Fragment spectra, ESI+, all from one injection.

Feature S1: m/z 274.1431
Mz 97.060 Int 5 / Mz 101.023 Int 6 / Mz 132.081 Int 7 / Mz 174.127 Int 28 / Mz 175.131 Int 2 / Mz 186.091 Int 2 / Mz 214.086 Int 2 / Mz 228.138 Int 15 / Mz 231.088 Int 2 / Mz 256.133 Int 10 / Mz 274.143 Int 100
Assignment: Composition C16H20NO3+; not identified further. (p = 0.99). Retention time: 14.7 min.
Assigned peaks: 101.023 C4H5O3+ | 132.081 C9H10N+ | 174.127 C12H16N+ | 186.091 C12H12NO+ (C4H8O2 lost) | 214.086 C13H12NO2+ (C3H8O lost) | 228.138 C15H18NO+ (CH2O2 lost) | 256.133 C16H18NO2+ (H2O lost) | 274.143 C16H20NO3+ precursor

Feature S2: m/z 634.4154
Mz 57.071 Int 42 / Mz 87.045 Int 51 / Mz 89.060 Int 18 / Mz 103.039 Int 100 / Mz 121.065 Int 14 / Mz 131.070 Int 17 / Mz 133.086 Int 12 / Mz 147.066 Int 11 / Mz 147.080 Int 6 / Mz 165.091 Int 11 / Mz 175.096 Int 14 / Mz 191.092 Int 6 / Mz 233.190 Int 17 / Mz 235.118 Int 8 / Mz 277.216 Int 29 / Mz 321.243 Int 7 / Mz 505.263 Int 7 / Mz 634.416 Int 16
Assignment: Likely formula C32H56O11 ([M+NH4]+, ion C32H60NO11+). Likely class: Benzene and substituted derivatives. (p = 0.98). Retention time: 14.7 min.
Assigned peaks: 57.071 C4H9+ | 87.045 C4H7O2+ | 89.060 C4H9O2+ | 103.039 C4H7O3+ | 121.065 C8H9O+ | 131.070 C6H11O3+ | 133.086 C6H13O3+ | 147.066 C6H11O4+ | 147.080 C10H11O+ | 165.091 C10H13O2+ | 175.096 C8H15O4+ | 191.092 C8H15O5+ | 233.190 C16H25O+ | 235.118 C10H19O6+ | 277.216 C18H29O2+ | 321.243 C20H33O3+ | 505.263 C24H41O11+ | 634.416 C32H60NO11+ precursor
Ranked candidates for C32H56O11 [M+NH4]+: CC(C)(C)CC(C)(C)c1ccc(OCCOCCOCCOCCOCCOCCOCCOCCOCC(=O)O)cc1 (in silico) (0.09) | CCCCCCCCc1ccccc1OCCOCCOCCOCCOCCOCCOCCOCCOCC(=O)O (0.06) | CCCCCCCCc1ccc(OCCOCCOCCOCCOCCOCCOCCOCCOCC(=O)O)cc1 (0.03) | not listed (0.82)

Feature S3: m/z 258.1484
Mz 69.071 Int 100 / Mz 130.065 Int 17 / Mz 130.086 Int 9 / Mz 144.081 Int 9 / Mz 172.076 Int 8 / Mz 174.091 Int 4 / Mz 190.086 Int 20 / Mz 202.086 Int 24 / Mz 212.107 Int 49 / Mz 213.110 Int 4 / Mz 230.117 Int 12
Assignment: Likely formula C16H19NO2 ([M+H]+, ion C16H20NO2+). (p = 0.97). Retention time: 14.8 min.
Assigned peaks: 69.071 C5H9+ | 130.065 C9H8N+ | 130.086 C6H12NO2+ | 144.081 C10H10N+ | 172.076 C11H10NO+ (C5H10O lost) | 174.091 C11H12NO+ (C5H8O lost) | 190.086 C11H12NO2+ (C5H8 lost) | 202.086 C12H12NO2+ (C4H8 lost) | 212.107 C14H14NO+ (C2H6O lost) | 230.117 C14H16NO2+ (C2H4 lost)
Ranked candidates for C16H19NO2 [M+H]+: CC(C)=CCOC(=O)CCc1c[nH]c2ccccc12 (in silico) (0.09) | 3-[1-(3-methylbut-2-enyl)indol-3-yl]propanoic acid, CC(C)=CCn1cc(CCC(=O)O)c2ccccc21 (0.04) | not listed (0.87)

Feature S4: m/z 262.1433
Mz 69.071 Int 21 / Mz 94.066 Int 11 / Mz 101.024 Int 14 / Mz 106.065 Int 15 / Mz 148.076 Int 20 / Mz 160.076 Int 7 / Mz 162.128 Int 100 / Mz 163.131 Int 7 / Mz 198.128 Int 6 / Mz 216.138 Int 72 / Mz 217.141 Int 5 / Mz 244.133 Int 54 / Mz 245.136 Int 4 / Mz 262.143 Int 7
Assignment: Likely formula C15H19NO3 ([M+H]+, ion C15H20NO3+). Likely class: Benzene and substituted derivatives. (p = 0.98). Retention time: 14.8 min.
Assigned peaks: 69.071 C5H9+ | 94.066 C6H8N+ | 101.024 C4H5O3+ | 106.065 C7H8N+ | 148.076 C9H10NO+ | 160.076 C10H10NO+ | 162.128 C11H16N+ | 198.128 C14H16N+ (CH2O2 + H2O lost) | 216.138 C14H18NO+ (CH2O2 lost) | 244.133 C15H18NO2+ (H2O lost) | 262.143 C15H20NO3+ precursor
Ranked candidates for C15H19NO3 [M+H]+: 4-(4-cyclopentylanilino)-4-oxobutanoic acid, O=C(O)CCC(=O)Nc1ccc(C2CCCC2)cc1 (0.30) | not listed (0.70)

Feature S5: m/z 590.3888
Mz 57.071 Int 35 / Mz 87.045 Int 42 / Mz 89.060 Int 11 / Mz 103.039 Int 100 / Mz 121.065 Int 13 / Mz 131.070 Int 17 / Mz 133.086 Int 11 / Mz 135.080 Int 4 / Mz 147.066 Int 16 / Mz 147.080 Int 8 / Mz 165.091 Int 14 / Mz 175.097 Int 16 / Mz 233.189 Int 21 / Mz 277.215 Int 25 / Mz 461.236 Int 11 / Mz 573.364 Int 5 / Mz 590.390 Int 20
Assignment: Likely formula C30H52O10 ([M+NH4]+, ion C30H56NO10+). (p = 0.97). Retention time: 14.8 min.
Assigned peaks: 57.071 C4H9+ | 87.045 C4H7O2+ | 89.060 C4H9O2+ | 103.039 C4H7O3+ | 121.065 C8H9O+ | 131.070 C6H11O3+ | 133.086 C6H13O3+ | 135.080 C9H11O+ | 147.066 C6H11O4+ | 147.080 C10H11O+ | 165.091 C10H13O2+ | 175.097 C8H15O4+ | 233.189 C16H25O+ | 277.215 C18H29O2+ | 461.236 C22H37O10+ | 573.364 C30H53O10+ (NH3 lost) | 590.390 C30H56NO10+ precursor
Ranked candidates for C30H52O10 [M+NH4]+: CC(C)(C)CC(C)(C)c1ccc(OCCOCCOCCOCCOCCOCCOCCOCC(=O)O)cc1 (in silico) (0.18) | CCCCCCCCc1ccc(OCCOCCOCCOCCOCCOCCOCCOCC(=O)O)cc1 (0.07) | not listed (0.75)

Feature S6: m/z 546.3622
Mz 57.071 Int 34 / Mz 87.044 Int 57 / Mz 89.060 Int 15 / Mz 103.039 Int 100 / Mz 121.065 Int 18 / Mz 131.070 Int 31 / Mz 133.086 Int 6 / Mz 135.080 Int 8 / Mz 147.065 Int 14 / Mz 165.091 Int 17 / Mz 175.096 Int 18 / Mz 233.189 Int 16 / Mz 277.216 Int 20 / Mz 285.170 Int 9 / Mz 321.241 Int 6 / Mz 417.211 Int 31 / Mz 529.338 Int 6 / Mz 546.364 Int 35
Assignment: Likely formula C28H48O9 ([M+NH4]+, ion C28H52NO9+). (p = 0.97). Retention time: 14.8 min.
Assigned peaks: 57.071 C4H9+ | 87.044 C4H7O2+ | 89.060 C4H9O2+ | 103.039 C4H7O3+ | 121.065 C8H9O+ | 131.070 C6H11O3+ | 133.086 C6H13O3+ | 135.080 C9H11O+ | 147.065 C6H11O4+ | 165.091 C10H13O2+ | 175.096 C8H15O4+ | 233.189 C16H25O+ | 277.216 C18H29O2+ | 285.170 C15H25O5+ | 321.241 C20H33O3+ | 417.211 C20H33O9+ | 529.338 C28H49O9+ (NH3 lost) | 546.364 C28H52NO9+ precursor
Ranked candidates for C28H48O9 [M+NH4]+: CC(C)(C)CC(C)(C)c1ccc(OCCOCCOCCOCCOCCOCCOCC(=O)O)cc1 (in silico) (0.22) | CCCCCCCCc1ccc(OCCOCCOCCOCCOCCOCCOCC(=O)O)cc1 (0.06) | not listed (0.72)

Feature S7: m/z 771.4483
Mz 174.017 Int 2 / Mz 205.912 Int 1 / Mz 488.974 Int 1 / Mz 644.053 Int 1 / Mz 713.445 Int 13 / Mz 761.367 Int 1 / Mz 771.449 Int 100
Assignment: Likely formula C38H68O14 ([M+Na]+, ion C38H68NaO14+). This ion alone may not settle the call. (p = 0.92). Retention time: 14.9 min.

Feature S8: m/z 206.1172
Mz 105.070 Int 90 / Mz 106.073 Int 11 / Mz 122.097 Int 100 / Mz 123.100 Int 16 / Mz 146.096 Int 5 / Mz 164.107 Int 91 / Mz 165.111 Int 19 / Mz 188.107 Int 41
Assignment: Likely formula C12H15NO2 ([M+H]+, ion C12H16NO2+). (p = 0.99). Retention time: 14.9 min.
Assigned peaks: 105.070 C8H9+ | 122.097 C8H12N+ (C4H4O2 lost) | 146.096 C10H12N+ (C2H4O2 lost) | 164.107 C10H14NO+ (C2H2O lost) | 188.107 C12H14NO+ (H2O lost)

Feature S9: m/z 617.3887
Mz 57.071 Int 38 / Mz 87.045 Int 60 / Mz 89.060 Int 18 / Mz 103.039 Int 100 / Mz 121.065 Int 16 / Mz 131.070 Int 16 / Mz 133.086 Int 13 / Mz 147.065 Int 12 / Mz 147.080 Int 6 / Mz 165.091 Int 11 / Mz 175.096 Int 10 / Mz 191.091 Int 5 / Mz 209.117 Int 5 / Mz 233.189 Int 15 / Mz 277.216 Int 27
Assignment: Composition C32H57O11+; not identified further. Likely class: Benzene and substituted derivatives. (p = 0.99). Retention time: 15.0 min.
Assigned peaks: 57.071 C4H9+ | 87.045 C4H7O2+ | 89.060 C4H9O2+ | 103.039 C4H7O3+ | 121.065 C8H9O+ | 131.070 C6H11O3+ | 133.086 C6H13O3+ | 147.065 C6H11O4+ | 147.080 C10H11O+ | 165.091 C10H13O2+ | 175.096 C8H15O4+ | 191.091 C8H15O5+ | 209.117 C12H17O3+ | 233.189 C16H25O+ | 277.216 C18H29O2+

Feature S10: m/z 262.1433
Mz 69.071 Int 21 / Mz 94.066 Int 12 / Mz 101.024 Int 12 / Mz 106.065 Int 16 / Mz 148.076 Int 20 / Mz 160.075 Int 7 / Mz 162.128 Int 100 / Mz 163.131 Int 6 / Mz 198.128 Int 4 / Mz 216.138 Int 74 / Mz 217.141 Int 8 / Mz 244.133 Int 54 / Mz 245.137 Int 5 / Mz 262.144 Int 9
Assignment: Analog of 3-[N-(4-methylphenyl)carbamoyl]propanoic acid (Cc1ccc(NC(=O)CCC(=O)O)cc1); mass difference +54.0470, +C4H6. So [M+H]+ of C15H19NO3. Treat the relationship as a lead only. Retention time: 15.0 min.
Assigned peaks: 101.024 C4H5O3+ | 106.065 C7H8N+ | 162.128 C11H16N+ | 198.128 C14H16N+ (CH2O2 + H2O lost) | 216.138 C14H18NO+ (CH2O2 lost) | 244.133 C15H18NO2+ (H2O lost) | 262.144 C15H20NO3+ precursor

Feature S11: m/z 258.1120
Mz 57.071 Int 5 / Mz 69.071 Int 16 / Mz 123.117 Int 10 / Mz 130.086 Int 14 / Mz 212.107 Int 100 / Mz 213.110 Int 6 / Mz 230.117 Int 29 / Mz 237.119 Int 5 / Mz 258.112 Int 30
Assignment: Composition C15H16NO3+; not identified further. (p = 1.00). Retention time: 15.0 min.
Assigned peaks: 57.071 C4H9+ | 69.071 C5H9+ | 212.107 C14H14NO+ (CH2O2 lost) | 230.117 C14H16NO2+ (CO lost) | 258.112 C15H16NO3+ precursor
Ranked candidates for C15H15NO3 [M+H]+: CC1(C)CCn2cc(C(=O)C(=O)O)c3cccc1c32 (0.04) | tolmetin, Cc1ccc(C(=O)c2ccc(CC(=O)O)n2C)cc1 (0.04) | CC1(C)CCc2cccc3c(C(=O)C(=O)O)cn1c23 (0.04) | not listed (0.88)

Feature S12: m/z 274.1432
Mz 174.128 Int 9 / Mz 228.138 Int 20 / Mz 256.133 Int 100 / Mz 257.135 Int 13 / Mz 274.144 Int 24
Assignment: Likely formula C16H19NO3 ([M+H]+, ion C16H20NO3+). (p = 0.78). Retention time: 15.0 min.
Assigned peaks: 174.128 C12H16N+ | 228.138 C15H18NO+ (CH2O2 lost) | 256.133 C16H18NO2+ (H2O lost) | 274.144 C16H20NO3+ precursor

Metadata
Organisms in the study include: Maribacter ulvicola strain DSM 15366, Algoriphagus sp. PR1, Zobellia uliginosa, Labrenzia sp. 011
Study design: Marine bacteria were cultured in marine broth and extracted by solid-phase extraction with stepwise methanol elution (20, 50, 100%). The data are for metabolite profiling of the extracts, with no defined comparison.
Sample metadata: extract: SPE with methanol steps (20, 50, 100%); medium: marine broth
Title: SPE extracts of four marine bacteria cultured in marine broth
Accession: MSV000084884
